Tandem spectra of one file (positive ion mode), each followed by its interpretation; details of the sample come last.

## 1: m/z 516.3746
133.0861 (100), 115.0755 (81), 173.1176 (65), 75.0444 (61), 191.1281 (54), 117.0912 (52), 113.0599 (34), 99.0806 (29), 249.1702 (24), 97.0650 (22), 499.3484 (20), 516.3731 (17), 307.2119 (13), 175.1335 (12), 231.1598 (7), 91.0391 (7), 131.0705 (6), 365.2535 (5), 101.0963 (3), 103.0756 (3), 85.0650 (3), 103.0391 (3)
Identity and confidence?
Ion C24H54NO10+, likely [M+NH4]+ of C24H50O10; structure open. Elutes at 384 s.
Peak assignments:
  75.0444 C3H7O2+
  91.0391 C3H7O3+
  97.0650 C6H9O+
  99.0806 C6H11O+
  113.0599 C6H9O2+
  115.0755 C6H11O2+
  117.0912 C6H13O2+
  131.0705 C6H11O3+
  173.1176 C9H17O3+
  175.1335 C9H19O3+
  191.1281 C9H19O4+
  231.1598 C12H23O4+
  249.1702 C12H25O5+
  499.3484 C24H51O10+ (NH3 lost)
  516.3731 C24H54NO10+ (precursor)

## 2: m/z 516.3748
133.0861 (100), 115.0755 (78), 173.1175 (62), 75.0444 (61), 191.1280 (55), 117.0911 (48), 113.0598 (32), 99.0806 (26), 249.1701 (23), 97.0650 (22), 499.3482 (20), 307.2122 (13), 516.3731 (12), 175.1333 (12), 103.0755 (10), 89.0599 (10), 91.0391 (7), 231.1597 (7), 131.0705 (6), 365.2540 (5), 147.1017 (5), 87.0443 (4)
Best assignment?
Ion C24H54NO10+, likely [M+NH4]+ of C24H50O10; structure open. Elutes at 389 s.
Peak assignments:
  75.0444 C3H7O2+
  87.0443 C4H7O2+
  89.0599 C4H9O2+
  91.0391 C3H7O3+
  97.0650 C6H9O+
  99.0806 C6H11O+
  103.0755 C5H11O2+
  113.0598 C6H9O2+
  115.0755 C6H11O2+
  117.0911 C6H13O2+
  131.0705 C6H11O3+
  147.1017 C7H15O3+
  173.1175 C9H17O3+
  175.1333 C9H19O3+
  191.1280 C9H19O4+
  231.1597 C12H23O4+
  249.1701 C12H25O5+
  499.3482 C24H51O10+ (NH3 lost)
  516.3731 C24H54NO10+ (precursor)

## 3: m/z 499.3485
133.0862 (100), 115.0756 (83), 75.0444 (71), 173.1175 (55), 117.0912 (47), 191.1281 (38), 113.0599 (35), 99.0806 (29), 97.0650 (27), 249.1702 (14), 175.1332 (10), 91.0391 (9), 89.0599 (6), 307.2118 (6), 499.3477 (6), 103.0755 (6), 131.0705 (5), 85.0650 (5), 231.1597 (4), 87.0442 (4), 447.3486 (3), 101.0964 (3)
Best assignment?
Ion C24H51O10+, likely [M+H]+ of C24H50O10; structure open. Elutes at 389 s.
Peak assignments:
  75.0444 C3H7O2+
  85.0650 C5H9O+
  89.0599 C4H9O2+
  91.0391 C3H7O3+
  97.0650 C6H9O+
  99.0806 C6H11O+
  103.0755 C5H11O2+
  113.0599 C6H9O2+
  115.0756 C6H11O2+
  117.0912 C6H13O2+
  131.0705 C6H11O3+
  173.1175 C9H17O3+
  175.1332 C9H19O3+
  191.1281 C9H19O4+
  231.1597 C12H23O4+
  249.1702 C12H25O5+
  307.2118 C15H31O6+
  499.3477 C24H51O10+ (precursor)

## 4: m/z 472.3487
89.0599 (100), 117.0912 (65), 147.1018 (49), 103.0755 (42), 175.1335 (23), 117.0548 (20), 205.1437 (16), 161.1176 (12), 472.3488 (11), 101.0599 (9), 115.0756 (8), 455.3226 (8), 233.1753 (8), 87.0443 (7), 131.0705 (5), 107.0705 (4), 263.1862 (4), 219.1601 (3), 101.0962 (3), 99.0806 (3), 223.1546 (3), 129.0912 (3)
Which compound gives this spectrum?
Ion C22H50NO9+, likely [M+NH4]+ of C22H46O9; structure open. Elutes at 390 s.
Peak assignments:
  87.0443 C4H7O2+
  89.0599 C4H9O2+
  101.0599 C5H9O2+
  103.0755 C5H11O2+
  107.0705 C4H11O3+
  115.0756 C6H11O2+
  117.0548 C5H9O3+
  117.0912 C6H13O2+
  131.0705 C6H11O3+
  147.1018 C7H15O3+
  161.1176 C8H17O3+
  175.1335 C9H19O3+
  205.1437 C10H21O4+
  233.1753 C12H25O4+
  455.3226 C22H47O9+ (NH3 lost)
  472.3488 C22H50NO9+ (precursor)

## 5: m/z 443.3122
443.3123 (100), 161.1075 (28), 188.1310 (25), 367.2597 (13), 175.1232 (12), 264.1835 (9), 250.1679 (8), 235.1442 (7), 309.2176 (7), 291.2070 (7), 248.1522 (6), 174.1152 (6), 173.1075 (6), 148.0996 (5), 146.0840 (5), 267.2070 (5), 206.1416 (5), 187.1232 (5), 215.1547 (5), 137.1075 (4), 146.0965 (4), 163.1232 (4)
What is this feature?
Best formula C23H42N2O6 as [M+H]+; not identified further. Elutes at 391 s.
Peak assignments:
  137.1075 C8H13N2+
  146.0840 C9H10N2+•
  146.0965 C10H12N+
  148.0996 C9H12N2+•
  161.1075 C10H13N2+
  163.1232 C10H15N2+
  173.1075 C11H13N2+
  174.1152 C11H14N2+•
  175.1232 C11H15N2+
  187.1232 C12H15N2+
  188.1310 C12H16N2+•
  206.1416 C12H18N2O+•
  215.1547 C14H19N2+
  235.1442 C13H19N2O2+
  250.1679 C14H22N2O2+•
  264.1835 C15H24N2O2+•
  267.2070 C15H27N2O2+
  309.2176 C17H29N2O3+
  367.2597 C20H35N2O4+ (C3H8O2 lost)
  443.3123 C23H43N2O6+ (precursor)

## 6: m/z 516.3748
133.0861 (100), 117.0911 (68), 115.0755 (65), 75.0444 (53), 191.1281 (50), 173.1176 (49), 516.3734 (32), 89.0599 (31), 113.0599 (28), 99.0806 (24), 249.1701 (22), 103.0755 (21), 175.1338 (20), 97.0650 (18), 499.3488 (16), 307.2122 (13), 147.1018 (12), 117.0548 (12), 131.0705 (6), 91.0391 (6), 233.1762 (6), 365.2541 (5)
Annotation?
Ion C24H54NO10+, likely [M+NH4]+ of C24H50O10; structure open. Elutes at 395 s.
Peak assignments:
  75.0444 C3H7O2+
  89.0599 C4H9O2+
  91.0391 C3H7O3+
  97.0650 C6H9O+
  99.0806 C6H11O+
  103.0755 C5H11O2+
  113.0599 C6H9O2+
  115.0755 C6H11O2+
  117.0548 C5H9O3+
  117.0911 C6H13O2+
  131.0705 C6H11O3+
  147.1018 C7H15O3+
  173.1176 C9H17O3+
  175.1338 C9H19O3+
  191.1281 C9H19O4+
  249.1701 C12H25O5+
  499.3488 C24H51O10+ (NH3 lost)
  516.3734 C24H54NO10+ (precursor)

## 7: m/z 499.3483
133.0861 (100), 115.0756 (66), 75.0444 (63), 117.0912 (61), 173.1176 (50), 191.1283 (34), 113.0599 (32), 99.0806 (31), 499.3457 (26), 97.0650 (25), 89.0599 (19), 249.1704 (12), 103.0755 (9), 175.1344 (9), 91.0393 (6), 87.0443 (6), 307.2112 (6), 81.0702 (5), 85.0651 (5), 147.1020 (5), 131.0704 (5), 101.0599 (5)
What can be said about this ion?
Ion C24H51O10+, likely [M+H]+ of C24H50O10; structure open. Elutes at 396 s.
Peak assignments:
  75.0444 C3H7O2+
  81.0702 C6H9+
  85.0651 C5H9O+
  87.0443 C4H7O2+
  89.0599 C4H9O2+
  91.0393 C3H7O3+
  97.0650 C6H9O+
  99.0806 C6H11O+
  101.0599 C5H9O2+
  103.0755 C5H11O2+
  113.0599 C6H9O2+
  115.0756 C6H11O2+
  117.0912 C6H13O2+
  131.0704 C6H11O3+
  147.1020 C7H15O3+
  173.1176 C9H17O3+
  191.1283 C9H19O4+
  249.1704 C12H25O5+
  307.2112 C15H31O6+
  499.3457 C24H51O10+ (precursor)

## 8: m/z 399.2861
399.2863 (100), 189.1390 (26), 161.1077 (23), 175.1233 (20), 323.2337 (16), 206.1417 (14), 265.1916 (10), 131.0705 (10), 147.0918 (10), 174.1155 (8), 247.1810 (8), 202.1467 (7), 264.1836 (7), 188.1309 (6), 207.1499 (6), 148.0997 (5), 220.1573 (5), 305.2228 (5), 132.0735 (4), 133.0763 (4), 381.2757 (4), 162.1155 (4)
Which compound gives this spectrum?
C21H39N2O5+ fits the precursor and fragments; [M+H]+ of C21H38N2O5. Structure not assigned. Elutes at 396 s.
Peak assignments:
  131.0705 C6H11O3+
  147.0918 C9H11N2+
  148.0997 C9H12N2+•
  161.1077 C10H13N2+
  162.1155 C10H14N2+•
  174.1155 C11H14N2+•
  175.1233 C11H15N2+
  188.1309 C12H16N2+•
  189.1390 C12H17N2+
  202.1467 C13H18N2+•
  206.1417 C12H18N2O+•
  207.1499 C12H19N2O+
  220.1573 C13H20N2O+•
  264.1836 C15H24N2O2+•
  265.1916 C15H25N2O2+
  305.2228 C18H29N2O2+ (C3H10O3 lost)
  323.2337 C18H31N2O3+ (C3H8O2 lost)
  381.2757 C21H37N2O4+ (H2O lost)
  399.2863 C21H39N2O5+ (precursor)

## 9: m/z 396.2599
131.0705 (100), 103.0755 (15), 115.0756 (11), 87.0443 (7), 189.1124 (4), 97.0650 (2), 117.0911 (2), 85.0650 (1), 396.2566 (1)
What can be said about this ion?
Ion formula probably C18H38NO8+. Elutes at 398 s.
Peak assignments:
  87.0443 C4H7O2+
  103.0755 C5H11O2+
  115.0756 C6H11O2+
  131.0705 C6H11O3+
  189.1124 C9H17O4+
  396.2566 C18H38NO8+ (precursor)

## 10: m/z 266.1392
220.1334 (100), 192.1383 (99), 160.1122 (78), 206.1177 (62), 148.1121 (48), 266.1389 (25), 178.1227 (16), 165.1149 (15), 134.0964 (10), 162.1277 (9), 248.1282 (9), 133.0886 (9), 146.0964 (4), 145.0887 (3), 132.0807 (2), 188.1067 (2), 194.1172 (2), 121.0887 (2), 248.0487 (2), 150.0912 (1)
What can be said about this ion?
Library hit: COCC(=O)N(c1c(C)cccc1C)C(C)C(=O)O; C14H19NO4; [M+H]+. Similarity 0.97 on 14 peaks. Elutes at 398 s.
Peak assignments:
  134.0964 C9H12N+
  146.0964 C10H12N+
  148.1121 C10H14N+
  160.1122 C11H14N+
  162.1277 C11H16N+
  165.1149 C10H15NO+•
  178.1227 C11H16NO+ (C3H4O3 lost)
  188.1067 C12H14NO+ (C2H6O3 lost)
  192.1383 C12H18NO+ (C2H2O3 lost)
  194.1172 C11H16NO2+ (C3H4O2 lost)
  206.1177 C12H16NO2+ (C2H4O2 lost)
  220.1334 C13H18NO2+ (CH2O2 lost)
  248.1282 C14H18NO3+ (H2O lost)
  266.1389 C14H20NO4+ (precursor)

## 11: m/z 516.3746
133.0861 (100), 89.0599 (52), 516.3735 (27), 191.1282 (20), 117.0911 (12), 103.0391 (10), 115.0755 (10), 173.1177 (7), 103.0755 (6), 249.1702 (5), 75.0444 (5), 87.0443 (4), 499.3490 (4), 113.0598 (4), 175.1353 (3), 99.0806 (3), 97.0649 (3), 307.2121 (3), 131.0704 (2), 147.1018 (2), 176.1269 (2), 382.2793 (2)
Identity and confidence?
Ion C24H54NO10+, likely [M+NH4]+ of C24H50O10; structure open. Elutes at 401 s.
Peak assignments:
  75.0444 C3H7O2+
  87.0443 C4H7O2+
  89.0599 C4H9O2+
  103.0391 C4H7O3+
  103.0755 C5H11O2+
  115.0755 C6H11O2+
  117.0911 C6H13O2+
  173.1177 C9H17O3+
  191.1282 C9H19O4+
  249.1702 C12H25O5+
  516.3735 C24H54NO10+ (precursor)

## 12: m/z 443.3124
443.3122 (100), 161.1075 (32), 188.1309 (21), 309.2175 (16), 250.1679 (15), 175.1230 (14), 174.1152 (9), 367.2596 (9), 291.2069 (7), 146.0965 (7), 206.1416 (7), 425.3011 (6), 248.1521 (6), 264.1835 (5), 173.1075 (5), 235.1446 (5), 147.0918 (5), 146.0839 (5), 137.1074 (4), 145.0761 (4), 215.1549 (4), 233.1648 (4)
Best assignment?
Level 4: C23H42N2O6 | [M+H]+. Elutes at 403 s.
Peak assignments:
  137.1074 C8H13N2+
  145.0761 C9H9N2+
  146.0839 C9H10N2+•
  146.0965 C10H12N+
  147.0918 C9H11N2+
  161.1075 C10H13N2+
  173.1075 C11H13N2+
  174.1152 C11H14N2+•
  175.1230 C11H15N2+
  188.1309 C12H16N2+•
  206.1416 C12H18N2O+•
  215.1549 C14H19N2+
  233.1648 C14H21N2O+
  235.1446 C13H19N2O2+
  250.1679 C14H22N2O2+•
  264.1835 C15H24N2O2+•
  309.2175 C17H29N2O3+
  367.2596 C20H35N2O4+ (C3H8O2 lost)
  425.3011 C23H41N2O5+ (H2O lost)
  443.3122 C23H43N2O6+ (precursor)

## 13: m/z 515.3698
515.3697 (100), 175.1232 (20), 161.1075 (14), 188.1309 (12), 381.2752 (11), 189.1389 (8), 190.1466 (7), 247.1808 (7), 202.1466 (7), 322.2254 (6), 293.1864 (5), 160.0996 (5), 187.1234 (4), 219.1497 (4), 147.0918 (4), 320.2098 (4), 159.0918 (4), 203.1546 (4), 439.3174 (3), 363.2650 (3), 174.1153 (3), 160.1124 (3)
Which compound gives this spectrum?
Level 4: C27H50N2O7 | [M+H]+. Elutes at 407 s.
Peak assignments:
  147.0918 C9H11N2+
  159.0918 C10H11N2+
  160.0996 C10H12N2+•
  160.1124 C11H14N+
  161.1075 C10H13N2+
  174.1153 C11H14N2+•
  175.1232 C11H15N2+
  187.1234 C12H15N2+
  188.1309 C12H16N2+•
  189.1389 C12H17N2+
  190.1466 C12H18N2+•
  202.1466 C13H18N2+•
  203.1546 C13H19N2+
  219.1497 C13H19N2O+
  247.1808 C15H23N2O+
  322.2254 C18H30N2O3+•
  381.2752 C21H37N2O4+
  439.3174 C24H43N2O5+ (C3H8O2 lost)
  515.3697 C27H51N2O7+ (precursor)

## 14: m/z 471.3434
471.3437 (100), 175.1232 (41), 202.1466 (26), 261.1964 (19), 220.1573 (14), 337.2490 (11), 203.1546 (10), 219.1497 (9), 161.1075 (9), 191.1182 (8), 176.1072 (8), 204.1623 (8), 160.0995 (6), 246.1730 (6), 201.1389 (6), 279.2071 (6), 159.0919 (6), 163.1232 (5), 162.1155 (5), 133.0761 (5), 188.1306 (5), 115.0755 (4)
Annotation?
Best formula C25H46N2O6 as [M+H]+; not identified further. Elutes at 411 s.
Peak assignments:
  115.0755 C6H11O2+
  159.0919 C10H11N2+
  160.0995 C10H12N2+•
  161.1075 C10H13N2+
  162.1155 C10H14N2+•
  163.1232 C10H15N2+
  175.1232 C11H15N2+
  176.1072 C11H14NO+
  188.1306 C12H16N2+•
  191.1182 C11H15N2O+
  201.1389 C13H17N2+
  202.1466 C13H18N2+•
  203.1546 C13H19N2+
  204.1623 C13H20N2+•
  219.1497 C13H19N2O+
  220.1573 C13H20N2O+•
  246.1730 C15H22N2O+•
  279.2071 C16H27N2O2+
  337.2490 C19H33N2O3+
  471.3437 C25H47N2O6+ (precursor)

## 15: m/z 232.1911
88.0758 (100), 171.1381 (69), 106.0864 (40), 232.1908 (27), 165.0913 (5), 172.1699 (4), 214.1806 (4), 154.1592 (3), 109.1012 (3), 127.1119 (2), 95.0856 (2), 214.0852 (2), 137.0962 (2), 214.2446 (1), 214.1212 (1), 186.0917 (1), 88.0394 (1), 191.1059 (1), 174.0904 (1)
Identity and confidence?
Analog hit: Lauryl diethanolamide | CCCCCCCCCCCC(=O)N(CCO)CCO | [M+H]+ | delta -56.0626 | -C4H8. That gives C12H25NO3 ([M+H]+). The scaffold is a hypothesis. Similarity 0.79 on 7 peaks. Elutes at 413 s.
Peak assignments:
  88.0758 C4H10NO+
  95.0856 C7H11+
  106.0864 C4H12NO2+
  109.1012 C8H13+
  127.1119 C8H15O+
  171.1381 C10H19O2+ (C2H7NO lost)
  214.1806 C12H24NO2+ (H2O lost)
  232.1908 C12H26NO3+ (precursor)

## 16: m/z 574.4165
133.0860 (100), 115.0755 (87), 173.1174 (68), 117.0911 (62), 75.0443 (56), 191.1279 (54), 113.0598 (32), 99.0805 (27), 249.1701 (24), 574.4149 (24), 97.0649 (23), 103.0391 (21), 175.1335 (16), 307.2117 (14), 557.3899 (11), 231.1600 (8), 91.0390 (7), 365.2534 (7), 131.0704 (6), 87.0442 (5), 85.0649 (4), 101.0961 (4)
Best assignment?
Ion C27H60NO11+, likely [M+NH4]+ of C27H56O11; structure open. Elutes at 417 s.
Peak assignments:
  75.0443 C3H7O2+
  85.0649 C5H9O+
  87.0442 C4H7O2+
  91.0390 C3H7O3+
  97.0649 C6H9O+
  99.0805 C6H11O+
  103.0391 C4H7O3+
  113.0598 C6H9O2+
  115.0755 C6H11O2+
  117.0911 C6H13O2+
  131.0704 C6H11O3+
  173.1174 C9H17O3+
  175.1335 C9H19O3+
  191.1279 C9H19O4+
  231.1600 C12H23O4+
  249.1701 C12H25O5+
  307.2117 C15H31O6+
  557.3899 C27H57O11+ (NH3 lost)
  574.4149 C27H60NO11+ (precursor)

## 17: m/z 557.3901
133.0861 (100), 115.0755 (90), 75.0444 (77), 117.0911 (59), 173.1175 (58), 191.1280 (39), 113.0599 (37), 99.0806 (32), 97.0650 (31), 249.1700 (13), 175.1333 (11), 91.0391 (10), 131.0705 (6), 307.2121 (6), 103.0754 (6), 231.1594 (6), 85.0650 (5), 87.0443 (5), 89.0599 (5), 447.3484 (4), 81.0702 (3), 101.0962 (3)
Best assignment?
Ion C27H57O11+, likely [M+H]+ of C27H56O11; structure open. Elutes at 424 s.
Peak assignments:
  75.0444 C3H7O2+
  85.0650 C5H9O+
  87.0443 C4H7O2+
  89.0599 C4H9O2+
  91.0391 C3H7O3+
  97.0650 C6H9O+
  99.0806 C6H11O+
  103.0754 C5H11O2+
  113.0599 C6H9O2+
  115.0755 C6H11O2+
  117.0911 C6H13O2+
  131.0705 C6H11O3+
  173.1175 C9H17O3+
  175.1333 C9H19O3+
  191.1280 C9H19O4+
  231.1594 C12H23O4+
  249.1700 C12H25O5+
  307.2121 C15H31O6+

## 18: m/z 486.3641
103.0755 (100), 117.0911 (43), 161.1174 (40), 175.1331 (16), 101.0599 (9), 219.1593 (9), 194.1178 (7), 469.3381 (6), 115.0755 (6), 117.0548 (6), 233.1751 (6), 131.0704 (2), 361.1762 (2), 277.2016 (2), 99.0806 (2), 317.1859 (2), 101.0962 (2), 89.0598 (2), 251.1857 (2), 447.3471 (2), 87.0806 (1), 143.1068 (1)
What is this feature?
Ion C23H52NO9+, likely [M+NH4]+ of C23H48O9; structure open. Elutes at 426 s.
Peak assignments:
  101.0599 C5H9O2+
  103.0755 C5H11O2+
  115.0755 C6H11O2+
  117.0548 C5H9O3+
  117.0911 C6H13O2+
  161.1174 C8H17O3+
  175.1331 C9H19O3+
  194.1178 C11H16NO2+
  219.1593 C11H23O4+
  233.1751 C12H25O4+
  469.3381 C23H49O9+ (NH3 lost)

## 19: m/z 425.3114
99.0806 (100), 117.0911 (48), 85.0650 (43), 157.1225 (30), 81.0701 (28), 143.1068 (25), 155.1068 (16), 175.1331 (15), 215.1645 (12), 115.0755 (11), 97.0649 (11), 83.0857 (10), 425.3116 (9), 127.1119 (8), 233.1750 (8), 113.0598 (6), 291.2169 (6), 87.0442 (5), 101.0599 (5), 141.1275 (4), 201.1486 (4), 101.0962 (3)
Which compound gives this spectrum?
Composition C21H45O8+; not identified further. Elutes at 429 s.
Peak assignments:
  81.0701 C6H9+
  83.0857 C6H11+
  85.0650 C5H9O+
  87.0442 C4H7O2+
  97.0649 C6H9O+
  99.0806 C6H11O+
  101.0599 C5H9O2+
  113.0598 C6H9O2+
  115.0755 C6H11O2+
  117.0911 C6H13O2+
  127.1119 C8H15O+
  141.1275 C9H17O+
  143.1068 C8H15O2+
  155.1068 C9H15O2+
  157.1225 C9H17O2+
  175.1331 C9H19O3+
  215.1645 C12H23O3+
  233.1750 C12H25O4+
  291.2169 C15H31O5+
  425.3116 C21H45O8+ (precursor)

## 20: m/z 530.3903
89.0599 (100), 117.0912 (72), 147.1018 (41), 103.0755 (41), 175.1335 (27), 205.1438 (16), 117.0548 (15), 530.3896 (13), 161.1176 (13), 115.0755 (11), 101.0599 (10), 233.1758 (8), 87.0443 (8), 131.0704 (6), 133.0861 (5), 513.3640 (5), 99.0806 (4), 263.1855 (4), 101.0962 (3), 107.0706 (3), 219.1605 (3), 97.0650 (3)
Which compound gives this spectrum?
Ion C25H56NO10+, likely [M+NH4]+ of C25H52O10; structure open. Elutes at 429 s.
Peak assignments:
  87.0443 C4H7O2+
  89.0599 C4H9O2+
  101.0599 C5H9O2+
  103.0755 C5H11O2+
  115.0755 C6H11O2+
  117.0548 C5H9O3+
  117.0912 C6H13O2+
  131.0704 C6H11O3+
  147.1018 C7H15O3+
  161.1176 C8H17O3+
  175.1335 C9H19O3+
  205.1438 C10H21O4+
  233.1758 C12H25O4+
  513.3640 C25H53O10+ (NH3 lost)
  530.3896 C25H56NO10+ (precursor)

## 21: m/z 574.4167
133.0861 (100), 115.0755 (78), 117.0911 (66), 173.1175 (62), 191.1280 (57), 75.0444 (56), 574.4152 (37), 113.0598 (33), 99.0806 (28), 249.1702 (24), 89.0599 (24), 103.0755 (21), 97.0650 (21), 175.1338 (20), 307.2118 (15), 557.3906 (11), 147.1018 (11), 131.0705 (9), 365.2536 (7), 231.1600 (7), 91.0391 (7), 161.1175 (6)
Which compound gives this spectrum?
Ion C27H60NO11+, likely [M+NH4]+ of C27H56O11; structure open. Elutes at 430 s.
Peak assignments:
  75.0444 C3H7O2+
  89.0599 C4H9O2+
  91.0391 C3H7O3+
  97.0650 C6H9O+
  99.0806 C6H11O+
  103.0755 C5H11O2+
  113.0598 C6H9O2+
  115.0755 C6H11O2+
  117.0911 C6H13O2+
  131.0705 C6H11O3+
  147.1018 C7H15O3+
  161.1175 C8H17O3+
  173.1175 C9H17O3+
  175.1338 C9H19O3+
  191.1280 C9H19O4+
  231.1600 C12H23O4+
  249.1702 C12H25O5+
  307.2118 C15H31O6+
  557.3906 C27H57O11+ (NH3 lost)
  574.4152 C27H60NO11+ (precursor)

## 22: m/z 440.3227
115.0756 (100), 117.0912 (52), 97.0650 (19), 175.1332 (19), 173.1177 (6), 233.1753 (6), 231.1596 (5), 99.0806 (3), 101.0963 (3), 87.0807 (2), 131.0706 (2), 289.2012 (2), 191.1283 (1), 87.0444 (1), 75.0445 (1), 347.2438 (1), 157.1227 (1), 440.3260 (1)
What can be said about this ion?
Ion C21H46NO8+, likely [M+NH4]+ of C21H42O8; structure open. Elutes at 433 s.
Chance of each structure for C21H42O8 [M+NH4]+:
  CC(O)COC(C)COC(C)COC(C)COC(C)COC(C)COCC1CO1 (in silico) (13%)
  something else (87%)
Peak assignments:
  97.0650 C6H9O+
  115.0756 C6H11O2+
  117.0912 C6H13O2+
  173.1177 C9H17O3+
  175.1332 C9H19O3+
  231.1596 C12H23O4+
  233.1753 C12H25O4+
  440.3260 C21H46NO8+ (precursor)

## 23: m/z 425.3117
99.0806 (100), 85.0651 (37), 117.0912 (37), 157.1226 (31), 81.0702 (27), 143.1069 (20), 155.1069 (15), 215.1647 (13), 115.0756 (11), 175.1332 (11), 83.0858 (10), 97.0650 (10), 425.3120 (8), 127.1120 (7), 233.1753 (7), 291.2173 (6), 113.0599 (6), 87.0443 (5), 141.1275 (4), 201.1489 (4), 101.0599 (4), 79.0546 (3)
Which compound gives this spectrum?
Ion C21H45O8+, likely [M+H]+ of C21H44O8; structure open. Elutes at 434 s.
Peak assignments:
  81.0702 C6H9+
  83.0858 C6H11+
  85.0651 C5H9O+
  87.0443 C4H7O2+
  97.0650 C6H9O+
  99.0806 C6H11O+
  101.0599 C5H9O2+
  113.0599 C6H9O2+
  115.0756 C6H11O2+
  117.0912 C6H13O2+
  127.1120 C8H15O+
  141.1275 C9H17O+
  143.1069 C8H15O2+
  155.1069 C9H15O2+
  157.1226 C9H17O2+
  175.1332 C9H19O3+
  201.1489 C11H21O3+
  215.1647 C12H23O3+
  233.1753 C12H25O4+
  291.2173 C15H31O5+
  425.3120 C21H45O8+ (precursor)

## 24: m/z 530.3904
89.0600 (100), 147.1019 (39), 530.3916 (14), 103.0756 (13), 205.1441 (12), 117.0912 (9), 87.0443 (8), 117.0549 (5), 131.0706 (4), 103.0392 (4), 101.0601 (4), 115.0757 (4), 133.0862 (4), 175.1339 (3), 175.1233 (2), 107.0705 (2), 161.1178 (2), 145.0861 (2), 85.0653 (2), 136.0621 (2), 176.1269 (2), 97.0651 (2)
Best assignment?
Ion C25H56NO10+, likely [M+NH4]+ of C25H52O10; structure open. Elutes at 436 s.
Peak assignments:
  87.0443 C4H7O2+
  89.0600 C4H9O2+
  103.0392 C4H7O3+
  103.0756 C5H11O2+
  117.0549 C5H9O3+
  117.0912 C6H13O2+
  131.0706 C6H11O3+
  147.1019 C7H15O3+
  205.1441 C10H21O4+
  530.3916 C25H56NO10+ (precursor)

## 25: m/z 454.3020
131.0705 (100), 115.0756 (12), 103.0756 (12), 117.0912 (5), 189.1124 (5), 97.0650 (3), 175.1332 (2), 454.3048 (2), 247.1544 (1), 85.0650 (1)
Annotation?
Ion formula probably C21H44NO9+. Elutes at 438 s.
Peak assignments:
  103.0756 C5H11O2+
  115.0756 C6H11O2+
  117.0912 C6H13O2+
  131.0705 C6H11O3+
  189.1124 C9H17O4+
  454.3048 C21H44NO9+ (precursor)

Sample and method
Source given for the study: environmental samples
Mass spectrometer: Q Exactive
Study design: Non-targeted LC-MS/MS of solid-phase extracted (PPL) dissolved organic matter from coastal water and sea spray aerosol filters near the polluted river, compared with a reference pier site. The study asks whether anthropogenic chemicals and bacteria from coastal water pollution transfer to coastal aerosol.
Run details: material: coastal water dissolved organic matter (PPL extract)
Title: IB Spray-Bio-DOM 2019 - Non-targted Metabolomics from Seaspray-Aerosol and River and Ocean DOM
